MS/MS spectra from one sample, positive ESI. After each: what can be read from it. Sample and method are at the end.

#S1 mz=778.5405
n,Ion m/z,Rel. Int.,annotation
1,778.540,999,precursor
2,184.072,182,C5H15NO4P+
3,743.195,29,
4,371.103,27,C20H20O5P+
5,373.100,25,
6,355.068,24,
7,357.068,22,
8,447.119,19,
9,372.102,16,
10,431.088,15,
11,505.107,14,
12,356.072,13,
13,445.120,13,
14,281.052,13,
Interpretation: Lipid: PC 36:6 (C44H76NO8P, [M+H]+). Only the total of carbons and double bonds is known. Elutes at 5.6 min.

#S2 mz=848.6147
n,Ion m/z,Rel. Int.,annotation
1,848.607,999,precursor
2,506.494,371,C33H64NO2+
3,830.598,364,C45H84NO12+ loss of H2O
4,788.529,87,C42H76O13+•
5,250.256,84,
6,488.480,67,C33H62NO+
7,789.523,62,
8,665.536,53,C40H73O7+ loss of C5H13NO6
9,524.519,37,
10,184.070,31,
11,771.506,29,
12,712.540,28,C40H74NO9+ loss of C5H12O4
13,665.496,27,
14,789.462,21,
Interpretation: Lipid Hex2Cer 33:1;O2 (C45H85NO13, [M+H]+); chains and positions are not fixed. Elutes at 5.6 min.

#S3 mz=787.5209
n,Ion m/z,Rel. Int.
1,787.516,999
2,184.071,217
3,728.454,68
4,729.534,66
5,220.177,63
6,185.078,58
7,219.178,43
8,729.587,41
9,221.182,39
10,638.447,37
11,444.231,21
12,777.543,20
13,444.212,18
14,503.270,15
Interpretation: Not annotated. Elutes at 5.6 min.

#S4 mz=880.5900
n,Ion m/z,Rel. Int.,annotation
1,603.536,999,C39H71O4+
2,880.589,273,precursor
3,863.568,190,C45H84O13P+ loss of NH3
Interpretation: C45H87NO13P+; most likely C45H83O13P as [M+NH4]+. No structure assigned. Elutes at 5.8 min.

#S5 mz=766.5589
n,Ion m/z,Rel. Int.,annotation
1,766.549,999,
2,577.520,716,C37H69O4+ loss of C3H12NO6P
3,184.073,119,
4,725.568,101,
5,725.537,61,C38H78O10P+ loss of C2H3N
6,625.518,50,C34H74O7P+ loss of C6H7NO3
7,749.540,42,
8,666.486,30,C38H69NO6P+ loss of C2H12O4
9,749.508,28,
10,708.548,26,
11,726.557,25,
12,542.501,24,
13,703.586,24,
Interpretation: Level 3: PG 34:1 | C40H77O10P | [M+NH4]+. Elutes at 5.9 min.

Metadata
Organism or sample type: Homo sapiens
Study design: Serum from people with fatty liver disease (NAFLD/NASH) was collected at baseline and after 1 and 12 months of subcutaneous leptin treatment. The study asks how the serum metabolome changes during leptin administration.
Sample: method: positive mode QTOF; treatment: subcutaneous leptin; material: serum; clinical group: fatty liver disease (NAFLD); time: baseline
Data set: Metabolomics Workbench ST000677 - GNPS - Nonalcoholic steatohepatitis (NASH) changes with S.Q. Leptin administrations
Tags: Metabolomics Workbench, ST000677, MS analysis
